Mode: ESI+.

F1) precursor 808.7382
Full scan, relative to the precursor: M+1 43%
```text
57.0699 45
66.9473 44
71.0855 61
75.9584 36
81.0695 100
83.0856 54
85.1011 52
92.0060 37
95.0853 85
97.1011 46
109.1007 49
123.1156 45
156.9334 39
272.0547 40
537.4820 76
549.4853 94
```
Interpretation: Best ion formula, uncertain: C50H98NO6+. RT = 1783 s CE 30.

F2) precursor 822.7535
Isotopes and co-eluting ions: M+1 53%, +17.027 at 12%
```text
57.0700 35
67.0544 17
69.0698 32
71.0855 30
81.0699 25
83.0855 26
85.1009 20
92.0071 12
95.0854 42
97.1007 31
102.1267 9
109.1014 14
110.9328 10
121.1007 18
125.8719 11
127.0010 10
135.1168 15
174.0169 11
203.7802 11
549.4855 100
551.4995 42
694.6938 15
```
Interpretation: Level 3: TG 48:1 | C51H96O6 | [M+NH4]+. RT = 1784 s CE 30.

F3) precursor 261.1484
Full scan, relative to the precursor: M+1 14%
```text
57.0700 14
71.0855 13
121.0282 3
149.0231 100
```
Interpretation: The ion is C16H21O3+. Likely class: Benzene and substituted derivatives. RT = 1784 s CE 30.

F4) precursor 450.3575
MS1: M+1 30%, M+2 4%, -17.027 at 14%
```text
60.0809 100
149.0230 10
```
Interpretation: Best ion formula, uncertain: C27H48NO4+. RT = 1785 s CE 30.

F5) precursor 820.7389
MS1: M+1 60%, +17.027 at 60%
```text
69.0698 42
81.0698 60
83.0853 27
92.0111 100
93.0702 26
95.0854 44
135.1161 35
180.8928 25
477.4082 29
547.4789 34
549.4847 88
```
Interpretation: The ion is C51H98NO6+. Likely class: Glycerolipids. RT = 1786 s CE 30.

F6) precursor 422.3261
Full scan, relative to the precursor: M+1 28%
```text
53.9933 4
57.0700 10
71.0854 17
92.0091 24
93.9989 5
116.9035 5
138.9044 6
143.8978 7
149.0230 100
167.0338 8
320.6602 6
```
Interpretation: C25H44NO4+; most likely C25H40O4 as [M+NH4]+. No structure assigned. Likely class: Benzene and substituted derivatives. RT = 1787 s CE 30.

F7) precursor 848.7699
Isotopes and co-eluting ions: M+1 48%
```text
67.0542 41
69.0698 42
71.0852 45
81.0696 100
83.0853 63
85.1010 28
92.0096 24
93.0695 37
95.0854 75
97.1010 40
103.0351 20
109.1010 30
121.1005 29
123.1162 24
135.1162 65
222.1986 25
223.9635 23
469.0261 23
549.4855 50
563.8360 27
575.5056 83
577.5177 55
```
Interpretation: Level 3: TG 50:2 | C53H98O6 | [M+NH4]+. Sum composition; the individual chains are not resolved. RT = 1788 s CE 30.

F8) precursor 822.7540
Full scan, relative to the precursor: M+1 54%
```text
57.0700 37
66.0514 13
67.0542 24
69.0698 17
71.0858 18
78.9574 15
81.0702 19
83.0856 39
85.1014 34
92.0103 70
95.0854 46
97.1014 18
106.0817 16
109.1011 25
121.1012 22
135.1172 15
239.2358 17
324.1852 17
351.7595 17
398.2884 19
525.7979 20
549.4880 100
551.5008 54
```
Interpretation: [M+NH4]+ of TG 48:1, C51H96O6 (rule-based lipid annotation). RT = 1790 s CE 30.

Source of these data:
Source: Mus musculus
Acquired on: Thermo Q Exactive Orbitrap
Strain: 3T3-L1
Dose: 100 uM
Time: 96 h
Treatment: odd-chain fatty acid mix (FA 15:0, FA 17:0)
Genotype: wild type
Material: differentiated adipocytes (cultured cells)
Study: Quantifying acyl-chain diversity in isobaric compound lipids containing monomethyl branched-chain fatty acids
